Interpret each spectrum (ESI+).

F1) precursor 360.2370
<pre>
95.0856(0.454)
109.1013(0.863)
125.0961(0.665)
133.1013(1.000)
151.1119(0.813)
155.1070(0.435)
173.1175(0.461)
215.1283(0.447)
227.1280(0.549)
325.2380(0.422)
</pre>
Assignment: Ion formula C18H34NO6+; adduct and structure open. (p = 0.96). Eluted at 5.8 min.
Fragment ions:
227.1280: C12H19O4+ (loss of C6H15NO2)
215.1283: C11H19O4+ (loss of C7H15NO2)
173.1175: C9H17O3+ (loss of C9H17NO3)
155.1070: C9H15O2+
151.1119: C10H15O+
133.1013: C10H13+
125.0961: C8H13O+
109.1013: C8H13+
95.0856: C7H11+

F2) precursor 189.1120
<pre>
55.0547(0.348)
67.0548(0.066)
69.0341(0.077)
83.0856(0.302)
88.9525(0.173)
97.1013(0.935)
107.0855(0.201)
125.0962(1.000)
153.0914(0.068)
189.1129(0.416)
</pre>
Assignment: Ion formula C9H17O4+; adduct and structure open. (p = 1.00). Eluted at 5.5 min.
Fragment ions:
189.1129: C9H17O4+ precursor
153.0914: C9H13O2+ (loss of 2 H2O)
125.0962: C8H13O+ (loss of CH2O2 + H2O)
107.0855: C8H11+ (loss of CH6O4)
97.1013: C7H13+ (loss of C2H4O4)
83.0856: C6H11+ (loss of C3H6O4)
69.0341: C4H5O+ (loss of C5H12O3)
67.0548: C5H7+ (loss of C4H10O4)
55.0547: C4H7+ (loss of C5H10O4)

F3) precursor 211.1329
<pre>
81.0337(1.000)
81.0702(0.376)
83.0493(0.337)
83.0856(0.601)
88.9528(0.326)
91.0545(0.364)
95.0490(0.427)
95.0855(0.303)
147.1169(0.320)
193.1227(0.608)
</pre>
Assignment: Level 3: related to the [M+H-H2O]+ ion of Dodecanedioic acid, O=C(O)CCCCCCCCCCC(=O)O, with -H2 (-2.0157 Da). That gives C12H19O3+. Treat the relationship as a lead only. Eluted at 5.7 min.
Fragment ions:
147.1169: C11H15+ (loss of CH2O2 + H2O)
95.0855: C7H11+ (loss of C5H8O3)
95.0490: C6H7O+ (loss of C6H12O2)
91.0545: C7H7+ (loss of C5H12O3)
83.0856: C6H11+ (loss of C6H8O3)
83.0493: C5H7O+ (loss of C7H12O2)
81.0702: C6H9+ (loss of C6H10O3)
81.0337: C5H5O+ (loss of C7H14O2)

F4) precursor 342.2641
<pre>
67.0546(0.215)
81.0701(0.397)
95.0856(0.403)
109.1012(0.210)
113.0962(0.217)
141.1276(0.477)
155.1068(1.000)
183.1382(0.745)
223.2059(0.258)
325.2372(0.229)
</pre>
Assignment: Best ion formula, uncertain: C19H36NO4+. Another ion of the same compound would help confirm this. (p = 0.80). Eluted at 5.7 min.
Fragment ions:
325.2372: C19H33O4+ (loss of NH3)
223.2059: C15H27O+ (loss of C4H9NO3)
183.1382: C11H19O2+ (loss of C8H17NO2)
155.1068: C9H15O2+ (loss of C10H21NO2)
141.1276: C9H17O+
113.0962: C7H13O+
109.1012: C8H13+
95.0856: C7H11+
81.0701: C6H9+
67.0546: C5H7+

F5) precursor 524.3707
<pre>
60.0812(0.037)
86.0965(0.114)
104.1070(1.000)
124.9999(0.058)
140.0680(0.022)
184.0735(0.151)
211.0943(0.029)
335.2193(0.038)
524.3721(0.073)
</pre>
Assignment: Ion formula C26H55NO7P+; adduct and structure open. Likely class: Glycerophospholipids. (p = 1.00). Eluted at 5.7 min.
Fragment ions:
524.3721: C26H55NO7P+ precursor
184.0735: C5H15NO4P+
124.9999: C2H6O4P+
104.1070: C5H14NO+
86.0965: C5H12N+

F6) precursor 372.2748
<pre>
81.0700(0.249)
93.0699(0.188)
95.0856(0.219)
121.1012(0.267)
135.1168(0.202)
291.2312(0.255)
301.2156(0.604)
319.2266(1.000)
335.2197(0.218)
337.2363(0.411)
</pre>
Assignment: C20H38NO5+; most likely C20H34O5 as [M+NH4]+. No structure assigned. (p = 0.97). Eluted at 5.8 min.
Fragment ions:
337.2363: C20H33O4+ (loss of H2O + NH3)
319.2266: C20H31O3+ (loss of 2 H2O + NH3)
301.2156: C20H29O2+ (loss of H9NO3)
291.2312: C19H31O2+ (loss of CH7NO3)
135.1168: C10H15+
121.1012: C9H13+
95.0856: C7H11+
93.0699: C7H9+
81.0700: C6H9+

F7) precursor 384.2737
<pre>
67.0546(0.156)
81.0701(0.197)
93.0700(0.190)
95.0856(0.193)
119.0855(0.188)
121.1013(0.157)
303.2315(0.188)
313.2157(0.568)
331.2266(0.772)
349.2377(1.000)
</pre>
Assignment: C21H38NO5+; most likely C21H34O5 as [M+NH4]+. No structure assigned. (p = 0.98). Eluted at 5.8 min.
Fragment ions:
349.2377: C21H33O4+ (loss of H2O + NH3)
331.2266: C21H31O3+ (loss of 2 H2O + NH3)
313.2157: C21H29O2+ (loss of H9NO3)
303.2315: C20H31O2+ (loss of CH7NO3)
121.1013: C9H13+
119.0855: C9H11+
95.0856: C7H11+
93.0700: C7H9+
81.0701: C6H9+
67.0546: C5H7+
Possible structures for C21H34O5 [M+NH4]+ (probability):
O=C(O)CCCCCCC1C(=O)CC(O)C1C=CC(O)CC1CCCC1: 0.07
C=CC(O)(CC=CC1C(O)CC(=O)C1CCCCCCC(=O)O)CCC: 0.06
Isomuronic acid, CC(=O)CCCCCCCCCCCCCC1OC(=O)C(C)=C1C(=O)O: 0.03
none of these: 0.84

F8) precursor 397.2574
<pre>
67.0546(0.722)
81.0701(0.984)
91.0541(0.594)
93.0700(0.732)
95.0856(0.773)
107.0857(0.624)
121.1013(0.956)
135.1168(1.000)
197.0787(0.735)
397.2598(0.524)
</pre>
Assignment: Ion formula C22H37O6+; adduct and structure open. (p = 0.97). Eluted at 5.5 min.
Fragment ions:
397.2598: C22H37O6+ precursor
135.1168: C10H15+
121.1013: C9H13+
107.0857: C8H11+
95.0856: C7H11+
93.0700: C7H9+
91.0541: C7H7+
81.0701: C6H9+
67.0546: C5H7+

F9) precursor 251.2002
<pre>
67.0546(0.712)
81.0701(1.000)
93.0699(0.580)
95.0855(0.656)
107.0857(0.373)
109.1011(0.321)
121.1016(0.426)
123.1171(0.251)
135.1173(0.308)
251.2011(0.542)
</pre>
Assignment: Ion formula C16H27O2+; adduct and structure open. (p = 1.00). Eluted at 5.7 min.
Fragment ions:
251.2011: C16H27O2+ precursor
135.1173: C10H15+ (loss of C6H12O2)
123.1171: C9H15+ (loss of C7H12O2)
121.1016: C9H13+ (loss of C7H14O2)
109.1011: C8H13+ (loss of C8H14O2)
107.0857: C8H11+ (loss of C8H16O2)
95.0855: C7H11+ (loss of C9H16O2)
93.0699: C7H9+ (loss of C9H18O2)
81.0701: C6H9+ (loss of C10H18O2)
67.0546: C5H7+ (loss of C11H20O2)

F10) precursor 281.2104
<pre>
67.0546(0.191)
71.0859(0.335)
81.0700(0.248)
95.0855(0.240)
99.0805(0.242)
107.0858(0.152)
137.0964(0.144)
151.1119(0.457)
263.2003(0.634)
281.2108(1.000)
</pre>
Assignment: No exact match. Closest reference: FA 18:3;O ([M+H]+ 295.2268), shifted by -14.0157 (-CH2). So [M+H]+ of C17H28O3. Suggests one CH2 fewer (demethylated form or lower homolog). The scaffold is a hypothesis. Eluted at 5.6 min.
Fragment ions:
281.2108: C17H29O3+ precursor
263.2003: C17H27O2+ (loss of H2O)
151.1119: C10H15O+ (loss of C7H14O2)
137.0964: C9H13O+ (loss of C8H16O2)
107.0858: C8H11+ (loss of C9H18O3)
99.0805: C6H11O+ (loss of C11H18O2)
95.0855: C7H11+ (loss of C10H18O3)
81.0700: C6H9+
71.0859: C5H11+
67.0546: C5H7+

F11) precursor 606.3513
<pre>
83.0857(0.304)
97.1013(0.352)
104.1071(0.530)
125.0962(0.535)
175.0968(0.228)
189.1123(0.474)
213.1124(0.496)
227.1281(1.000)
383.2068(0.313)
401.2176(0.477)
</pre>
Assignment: Ion formula C29H52NO12+; adduct and structure open. (p = 0.98). Eluted at 5.4 min.
Fragment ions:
401.2176: C20H33O8+
383.2068: C20H31O7+
227.1281: C12H19O4+
213.1124: C11H17O4+
189.1123: C9H17O4+
175.0968: C8H15O4+
125.0962: C8H13O+
97.1013: C7H13+
83.0857: C6H11+

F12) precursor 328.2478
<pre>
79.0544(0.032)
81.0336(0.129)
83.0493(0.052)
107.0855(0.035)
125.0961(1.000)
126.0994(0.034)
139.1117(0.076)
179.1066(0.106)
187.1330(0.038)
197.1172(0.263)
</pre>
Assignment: C18H34NO4+; most likely C18H30O4 as [M+NH4]+. No structure assigned. (p = 0.95). Eluted at 5.9 min.
Fragment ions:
197.1172: C11H17O3+ (loss of C7H17NO)
179.1066: C11H15O2+ (loss of C7H19NO2)
139.1117: C9H15O+ (loss of C9H19NO3)
125.0961: C8H13O+
83.0493: C5H7O+
81.0336: C5H5O+

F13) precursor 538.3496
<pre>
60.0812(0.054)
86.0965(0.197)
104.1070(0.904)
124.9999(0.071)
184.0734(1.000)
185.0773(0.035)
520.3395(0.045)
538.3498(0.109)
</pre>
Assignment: [M+H]+ of LPC 18:1;O, C26H52NO8P. (p = 0.91). Eluted at 5.6 min.
Fragment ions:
538.3498: C26H53NO8P+ precursor
520.3395: C26H51NO7P+ (loss of H2O)
184.0734: C5H15NO4P+
124.9999: C2H6O4P+
104.1070: C5H14NO+
86.0965: C5H12N+
60.0812: C3H10N+

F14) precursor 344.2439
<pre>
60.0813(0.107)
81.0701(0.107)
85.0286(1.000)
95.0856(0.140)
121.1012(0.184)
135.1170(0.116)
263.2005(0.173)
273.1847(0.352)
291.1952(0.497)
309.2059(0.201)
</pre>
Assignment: CAR 11:1;O, C18H33NO5, [M+H]+; acylcarnitine by its class-specific fragments. Eluted at 5.3 min.
Fragment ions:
309.2059: C18H29O4+ (loss of H2O + NH3)
291.1952: C18H27O3+ (loss of 2 H2O + NH3)
273.1847: C18H25O2+ (loss of H9NO3)
263.2005: C17H27O2+ (loss of CH7NO3)
135.1170: C10H15+
121.1012: C9H13+
95.0856: C7H11+
85.0286: C4H5O2+
81.0701: C6H9+
60.0813: C3H10N+

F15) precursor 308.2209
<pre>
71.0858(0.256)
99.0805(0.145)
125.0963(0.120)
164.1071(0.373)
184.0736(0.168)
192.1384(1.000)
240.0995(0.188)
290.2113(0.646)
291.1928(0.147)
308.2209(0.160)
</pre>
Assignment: Ion formula C18H30NO3+; adduct and structure open. (p = 0.99). Eluted at 6.1 min.
Fragment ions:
308.2209: C18H30NO3+ precursor
290.2113: C18H28NO2+ (loss of H2O)
192.1384: C12H18NO+ (loss of C6H12O2)
164.1071: C10H14NO+ (loss of C8H16O2)
125.0963: C8H13O+ (loss of C10H17NO2)
99.0805: C6H11O+
71.0858: C5H11+

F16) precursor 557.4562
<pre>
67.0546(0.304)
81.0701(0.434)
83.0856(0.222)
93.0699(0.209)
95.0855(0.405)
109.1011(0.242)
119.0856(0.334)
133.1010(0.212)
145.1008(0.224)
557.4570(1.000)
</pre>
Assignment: Ion formula C36H61O4+; adduct and structure open. (p = 1.00). Eluted at 6.3 min.
Fragment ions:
557.4570: C36H61O4+ precursor
145.1008: C11H13+
133.1010: C10H13+
119.0856: C9H11+
109.1011: C8H13+
95.0855: C7H11+
93.0699: C7H9+
83.0856: C6H11+
81.0701: C6H9+
67.0546: C5H7+

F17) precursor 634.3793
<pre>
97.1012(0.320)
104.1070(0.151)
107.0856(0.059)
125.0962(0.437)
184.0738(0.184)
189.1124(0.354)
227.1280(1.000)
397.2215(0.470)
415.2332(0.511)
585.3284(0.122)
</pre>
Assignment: C31H56NO12+; most likely C31H52O12 as [M+NH4]+. No structure assigned. (p = 0.95). Eluted at 5.6 min.
Fragment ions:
585.3284: C30H49O11+ (loss of CH7NO)
415.2332: C21H35O8+
397.2215: C21H33O7+
227.1280: C12H19O4+
189.1124: C9H17O4+
184.0738: C9H12O4+•
125.0962: C8H13O+
107.0856: C8H11+
97.1012: C7H13+

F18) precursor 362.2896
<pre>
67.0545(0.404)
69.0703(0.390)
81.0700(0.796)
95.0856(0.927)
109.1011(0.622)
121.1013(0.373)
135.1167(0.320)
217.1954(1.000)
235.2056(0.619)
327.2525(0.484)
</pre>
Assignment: Ion formula C19H40NO5+; adduct and structure open. (p = 0.99). Eluted at 6.1 min.
Fragment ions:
327.2525: C19H35O4+ (loss of H2O + NH3)
235.2056: C16H27O+ (loss of C3H13NO4)
217.1954: C16H25+ (loss of C3H15NO5)
135.1167: C10H15+
121.1013: C9H13+
109.1011: C8H13+
95.0856: C7H11+
81.0700: C6H9+
69.0703: C5H9+
67.0545: C5H7+

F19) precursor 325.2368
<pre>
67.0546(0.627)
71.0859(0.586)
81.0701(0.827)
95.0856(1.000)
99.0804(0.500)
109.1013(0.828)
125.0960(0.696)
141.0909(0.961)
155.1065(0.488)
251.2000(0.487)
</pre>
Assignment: Ion formula C19H33O4+; adduct and structure open. (p = 0.99). Eluted at 5.6 min.
Fragment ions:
251.2000: C16H27O2+ (loss of C3H6O2)
155.1065: C9H15O2+ (loss of C10H18O2)
141.0909: C8H13O2+ (loss of C11H20O2)
125.0960: C8H13O+
109.1013: C8H13+
99.0804: C6H11O+
95.0856: C7H11+
81.0701: C6H9+
71.0859: C5H11+
67.0546: C5H7+

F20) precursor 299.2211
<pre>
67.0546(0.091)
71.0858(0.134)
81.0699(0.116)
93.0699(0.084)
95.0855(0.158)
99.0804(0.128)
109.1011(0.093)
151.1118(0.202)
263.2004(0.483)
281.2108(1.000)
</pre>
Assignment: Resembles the [M+H-H2O]+ spectrum of FA 18:1;O2 (m/z 297.2424); the precursor differs by +O -CH2. Ion formula C17H31O4+. The scaffold is a hypothesis. Eluted at 5.6 min.
Fragment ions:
281.2108: C17H29O3+ (loss of H2O)
263.2004: C17H27O2+ (loss of 2 H2O)
151.1118: C10H15O+ (loss of C7H16O3)
109.1011: C8H13+ (loss of C9H18O4)
99.0804: C6H11O+
95.0855: C7H11+
93.0699: C7H9+
81.0699: C6H9+
71.0858: C5H11+
67.0546: C5H7+

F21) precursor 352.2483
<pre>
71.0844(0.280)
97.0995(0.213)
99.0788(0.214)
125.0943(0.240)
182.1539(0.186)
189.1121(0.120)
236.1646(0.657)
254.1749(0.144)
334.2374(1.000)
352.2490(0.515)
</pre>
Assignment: Ion formula C20H34NO4+; adduct and structure open. (p = 0.99). Eluted at 5.8 min.
Fragment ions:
352.2490: C20H34NO4+ precursor
334.2374: C20H32NO3+ (loss of H2O)
254.1749: C14H24NO3+ (loss of C6H10O)
236.1646: C14H22NO2+ (loss of C6H12O2)
189.1121: C9H17O4+ (loss of C11H17N)
182.1539: C11H20NO+ (loss of C9H14O3)

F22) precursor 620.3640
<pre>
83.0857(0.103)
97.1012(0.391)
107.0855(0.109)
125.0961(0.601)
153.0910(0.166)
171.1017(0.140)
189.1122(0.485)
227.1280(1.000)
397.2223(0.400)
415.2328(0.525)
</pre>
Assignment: Best ion formula, uncertain: C30H54NO12+. Eluted at 5.6 min.
Fragment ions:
415.2328: C21H35O8+
397.2223: C21H33O7+
227.1280: C12H19O4+
189.1122: C9H17O4+
171.1017: C9H15O3+
153.0910: C9H13O2+
125.0961: C8H13O+
107.0855: C8H11+
97.1012: C7H13+
83.0857: C6H11+

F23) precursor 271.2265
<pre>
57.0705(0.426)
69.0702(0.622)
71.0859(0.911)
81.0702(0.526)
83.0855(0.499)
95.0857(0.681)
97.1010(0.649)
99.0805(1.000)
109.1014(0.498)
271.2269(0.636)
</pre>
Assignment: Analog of FA 18:2;O; mass difference -26.0157, -C2H2. Ion C16H31O3+, neutral C16H30O3. Most simply C2H2 fewer, position undetermined. Treat the relationship as a lead only. Eluted at 6.4 min.
Fragment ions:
271.2269: C16H31O3+ precursor
109.1014: C8H13+ (loss of C8H18O3)
99.0805: C6H11O+ (loss of C10H20O2)
97.1010: C7H13+ (loss of C9H18O3)
95.0857: C7H11+ (loss of C9H20O3)
83.0855: C6H11+ (loss of C10H20O3)
81.0702: C6H9+ (loss of C10H22O3)
71.0859: C5H11+
69.0702: C5H9+
57.0705: C4H9+

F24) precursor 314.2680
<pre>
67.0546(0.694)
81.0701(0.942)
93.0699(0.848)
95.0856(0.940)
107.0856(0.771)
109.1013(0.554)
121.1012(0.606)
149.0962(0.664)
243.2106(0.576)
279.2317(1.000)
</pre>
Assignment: C18H36NO3+; most likely C18H32O3 as [M+NH4]+. No structure assigned. (p = 0.99). Eluted at 6.3 min.
Fragment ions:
279.2317: C18H31O2+ (loss of H2O + NH3)
243.2106: C18H27+ (loss of H9NO3)
149.0962: C10H13O+ (loss of C8H23NO2)
121.1012: C9H13+ (loss of C9H23NO3)
109.1013: C8H13+
107.0856: C8H11+
95.0856: C7H11+
93.0699: C7H9+
81.0701: C6H9+
67.0546: C5H7+

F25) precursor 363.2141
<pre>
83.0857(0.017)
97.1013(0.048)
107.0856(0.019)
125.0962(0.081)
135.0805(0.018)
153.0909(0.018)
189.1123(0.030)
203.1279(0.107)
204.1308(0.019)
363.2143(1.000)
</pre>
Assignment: Ion formula C19H32NaO5+; adduct and structure open. Another ion of the same compound would help confirm this. (p = 0.93). Eluted at 5.8 min.
Fragment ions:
363.2143: C19H32NaO5+ precursor
203.1279: C10H19O4+ (loss of C9H13NaO)
189.1123: C9H17O4+ (loss of C10H15NaO)
153.0909: C9H13O2+
135.0805: C9H11O+
125.0962: C8H13O+
107.0856: C8H11+
97.1013: C7H13+
83.0857: C6H11+

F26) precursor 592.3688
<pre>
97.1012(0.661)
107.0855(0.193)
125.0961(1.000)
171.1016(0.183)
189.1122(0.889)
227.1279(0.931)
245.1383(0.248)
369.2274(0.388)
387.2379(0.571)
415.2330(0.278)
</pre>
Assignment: C29H54NO11+; most likely C29H50O11 as [M+NH4]+. No structure assigned. (p = 1.00). Eluted at 5.5 min.
Fragment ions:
415.2330: C21H35O8+ (loss of C8H19NO3)
387.2379: C20H35O7+
369.2274: C20H33O6+
245.1383: C12H21O5+
227.1279: C12H19O4+
189.1122: C9H17O4+
171.1016: C9H15O3+
125.0961: C8H13O+
107.0855: C8H11+
97.1012: C7H13+

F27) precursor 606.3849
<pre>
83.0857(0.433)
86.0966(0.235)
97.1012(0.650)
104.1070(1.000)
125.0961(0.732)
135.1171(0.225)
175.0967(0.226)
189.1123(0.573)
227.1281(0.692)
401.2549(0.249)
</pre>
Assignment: Ion formula C30H56NO11+; adduct and structure open. (p = 1.00). Eluted at 5.7 min.
Fragment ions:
401.2549: C21H37O7+
227.1281: C12H19O4+
189.1123: C9H17O4+
175.0967: C8H15O4+
135.1171: C10H15+
125.0961: C8H13O+
97.1012: C7H13+
83.0857: C6H11+

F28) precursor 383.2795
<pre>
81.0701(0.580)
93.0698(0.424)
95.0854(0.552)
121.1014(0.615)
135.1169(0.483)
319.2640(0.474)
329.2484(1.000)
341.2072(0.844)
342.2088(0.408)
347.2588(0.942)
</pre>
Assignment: Ion formula C22H39O5+; adduct and structure open. (p = 1.00). Eluted at 6.3 min.
Fragment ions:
347.2588: C22H35O3+ (loss of 2 H2O)
329.2484: C22H33O2+ (loss of 3 H2O)
319.2640: C21H35O2+ (loss of CH2O2 + H2O)
135.1169: C10H15+
121.1014: C9H13+
95.0854: C7H11+
93.0698: C7H9+
81.0701: C6H9+

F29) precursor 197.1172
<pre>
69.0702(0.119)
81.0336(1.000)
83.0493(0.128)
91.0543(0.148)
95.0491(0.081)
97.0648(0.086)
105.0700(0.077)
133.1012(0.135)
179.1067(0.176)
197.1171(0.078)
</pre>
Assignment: C11H17O3+; most likely C11H16O3 as [M+H]+. No structure assigned. (p = 0.96). Eluted at 5.7 min.
Fragment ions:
197.1171: C11H17O3+ precursor
179.1067: C11H15O2+ (loss of H2O)
133.1012: C10H13+ (loss of CH2O2 + H2O)
105.0700: C8H9+ (loss of C3H8O3)
97.0648: C6H9O+ (loss of C5H8O2)
95.0491: C6H7O+ (loss of C5H10O2)
91.0543: C7H7+ (loss of C4H10O3)
83.0493: C5H7O+ (loss of C6H10O2)
81.0336: C5H5O+ (loss of C6H12O2)
69.0702: C5H9+ (loss of C6H8O3)
Possible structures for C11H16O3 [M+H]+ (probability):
7-(furan-2-yl)heptanoic acid, O=C(O)CCCCCCc1ccco1 (in silico): 0.15
none of these: 0.85

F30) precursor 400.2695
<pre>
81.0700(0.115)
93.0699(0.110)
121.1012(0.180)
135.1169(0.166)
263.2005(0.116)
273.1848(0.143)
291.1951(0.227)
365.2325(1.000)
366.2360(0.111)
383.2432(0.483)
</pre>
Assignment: C21H38NO6+; most likely C21H34O6 as [M+NH4]+. No structure assigned. (p = 0.95). Eluted at 5.7 min.
Fragment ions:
383.2432: C21H35O6+ (loss of NH3)
365.2325: C21H33O5+ (loss of H2O + NH3)
291.1951: C18H27O3+ (loss of C3H11NO3)
273.1848: C18H25O2+ (loss of C3H13NO4)
263.2005: C17H27O2+ (loss of C4H11NO4)
135.1169: C10H15+
121.1012: C9H13+
93.0699: C7H9+
81.0700: C6H9+

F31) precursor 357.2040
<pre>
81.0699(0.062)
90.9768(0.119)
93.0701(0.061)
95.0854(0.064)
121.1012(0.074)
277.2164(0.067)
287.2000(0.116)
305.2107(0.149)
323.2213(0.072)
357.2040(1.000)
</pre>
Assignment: C20H30NaO4+; most likely C20H30O4 as [M+Na]+. No structure assigned. (p = 0.93). Eluted at 5.3 min.
Fragment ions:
357.2040: C20H30NaO4+ precursor
305.2107: C19H29O3+ (loss of CHNaO)
287.2000: C19H27O2+ (loss of CH3NaO2)
277.2164: C18H29O2+ (loss of C2HNaO2)
121.1012: C9H13+
95.0854: C7H11+
93.0701: C7H9+
81.0699: C6H9+

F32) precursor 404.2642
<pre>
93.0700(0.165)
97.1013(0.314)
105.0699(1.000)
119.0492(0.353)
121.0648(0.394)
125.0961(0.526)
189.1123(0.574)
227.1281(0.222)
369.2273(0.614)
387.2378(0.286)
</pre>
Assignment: C20H38NO7+; most likely C20H34O7 as [M+NH4]+. No structure assigned. (p = 0.89). Eluted at 5.6 min.
Fragment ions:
387.2378: C20H35O7+ (loss of NH3)
369.2273: C20H33O6+ (loss of H2O + NH3)
227.1281: C12H19O4+ (loss of C8H19NO3)
189.1123: C9H17O4+
125.0961: C8H13O+
121.0648: C8H9O+
119.0492: C8H7O+
105.0699: C8H9+
97.1013: C7H13+
93.0700: C7H9+

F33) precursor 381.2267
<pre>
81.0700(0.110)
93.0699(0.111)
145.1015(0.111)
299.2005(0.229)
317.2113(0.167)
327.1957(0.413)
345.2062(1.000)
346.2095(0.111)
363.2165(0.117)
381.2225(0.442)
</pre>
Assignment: The ion is best explained as C21H33O6+. Eluted at 5.6 min.
Fragment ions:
363.2165: C21H31O5+ (loss of H2O)
345.2062: C21H29O4+ (loss of 2 H2O)
327.1957: C21H27O3+ (loss of 3 H2O)
317.2113: C20H29O3+ (loss of CH2O2 + H2O)
299.2005: C20H27O2+ (loss of CH6O4)
145.1015: C11H13+
93.0699: C7H9+
81.0700: C6H9+

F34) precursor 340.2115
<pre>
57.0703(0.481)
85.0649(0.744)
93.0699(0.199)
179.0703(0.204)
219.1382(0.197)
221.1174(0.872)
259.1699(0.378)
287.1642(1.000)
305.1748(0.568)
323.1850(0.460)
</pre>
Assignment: C18H30NO5+; most likely C18H26O5 as [M+NH4]+. No structure assigned. (p = 0.98). Eluted at 5.5 min.
Fragment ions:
323.1850: C18H27O5+ (loss of NH3)
305.1748: C18H25O4+ (loss of H2O + NH3)
287.1642: C18H23O3+ (loss of 2 H2O + NH3)
259.1699: C17H23O2+ (loss of CH7NO3)
221.1174: C13H17O3+ (loss of C5H13NO2)
219.1382: C14H19O2+ (loss of C4H11NO3)
179.0703: C10H11O3+ (loss of C8H19NO2)
93.0699: C7H9+
85.0649: C5H9O+
57.0703: C4H9+

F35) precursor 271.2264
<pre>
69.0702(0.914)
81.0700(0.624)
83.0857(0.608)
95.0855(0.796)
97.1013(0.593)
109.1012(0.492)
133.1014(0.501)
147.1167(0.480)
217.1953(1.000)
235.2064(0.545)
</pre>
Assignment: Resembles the [M+H]+ spectrum of Nephrosteranic acid (CCCCCCCCCCCC1OC(=O)C(C)C1C(=O)O, m/z 299.2217); the precursor differs by -CO. Formula C16H30O3, [M+H]+. The formula is firmer than the structure. Eluted at 5.9 min.
Fragment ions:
235.2064: C16H27O+ (loss of 2 H2O)
217.1953: C16H25+ (loss of 3 H2O)
147.1167: C11H15+ (loss of C5H16O3)
133.1014: C10H13+ (loss of C6H18O3)
109.1012: C8H13+ (loss of C8H18O3)
97.1013: C7H13+ (loss of C9H18O3)
95.0855: C7H11+ (loss of C9H20O3)
83.0857: C6H11+ (loss of C10H20O3)
81.0700: C6H9+ (loss of C10H22O3)
69.0702: C5H9+

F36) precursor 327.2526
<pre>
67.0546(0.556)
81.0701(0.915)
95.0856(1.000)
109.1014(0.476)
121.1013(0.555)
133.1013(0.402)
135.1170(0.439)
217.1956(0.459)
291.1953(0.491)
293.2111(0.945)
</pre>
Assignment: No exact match. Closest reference: MG 18:3 ([M+H]+ 353.2686), shifted by -26.0157 (-C2H2). Ion C19H35O4+, neutral C19H34O4. The scaffold is a hypothesis. Eluted at 5.4 min.
Fragment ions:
217.1956: C16H25+ (loss of C3H10O4)
135.1170: C10H15+ (loss of C9H20O4)
133.1013: C10H13+ (loss of C9H22O4)
121.1013: C9H13+
109.1014: C8H13+
95.0856: C7H11+
81.0701: C6H9+
67.0546: C5H7+

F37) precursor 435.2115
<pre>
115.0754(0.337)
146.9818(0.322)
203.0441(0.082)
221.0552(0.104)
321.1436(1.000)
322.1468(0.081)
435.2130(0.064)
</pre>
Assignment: C18H37NaO8P+; most likely C18H37O8P as [M+Na]+. No structure assigned. (p = 0.98). Eluted at 6.2 min.
Fragment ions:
435.2130: C18H37NaO8P+ precursor
321.1436: C12H27NaO6P+ (loss of C6H10O2)
221.0552: C6H15NaO5P+
203.0441: C6H13NaO4P+
146.9818: C2H5NaO4P+
115.0754: C6H11O2+
Possible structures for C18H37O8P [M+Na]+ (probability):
bis(2-butoxyethyl) 2-(4-oxobutoxy)ethyl phosphate, CCCCOCCOP(=O)(OCCOCCCC)OCCOCCCC=O: 0.11
CCCCOCCOP(=O)(OCCOCCCC)OCCOC(=O)CCC (in silico): 0.08
CCCCOCCOP(=O)(OCCOCCCC)OCCOC(=O)C(C)C (in silico): 0.03
none of these: 0.78

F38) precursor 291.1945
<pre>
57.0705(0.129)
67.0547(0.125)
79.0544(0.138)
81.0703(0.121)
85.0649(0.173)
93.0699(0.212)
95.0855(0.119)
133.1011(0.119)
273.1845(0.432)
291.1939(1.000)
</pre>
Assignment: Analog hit: FA 18:4 | [M+H]+ | delta +13.9793 | +O -H2. So [M+H]+ of C18H26O3. Reads as CH2 oxidized to a carbonyl. The formula is firmer than the structure. Eluted at 5.6 min.
Fragment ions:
291.1939: C18H27O3+ precursor
273.1845: C18H25O2+ (loss of H2O)
133.1011: C10H13+ (loss of C8H14O3)
95.0855: C7H11+ (loss of C11H16O3)
93.0699: C7H9+ (loss of C11H18O3)
85.0649: C5H9O+
81.0703: C6H9+
79.0544: C6H7+
67.0547: C5H7+
57.0705: C4H9+
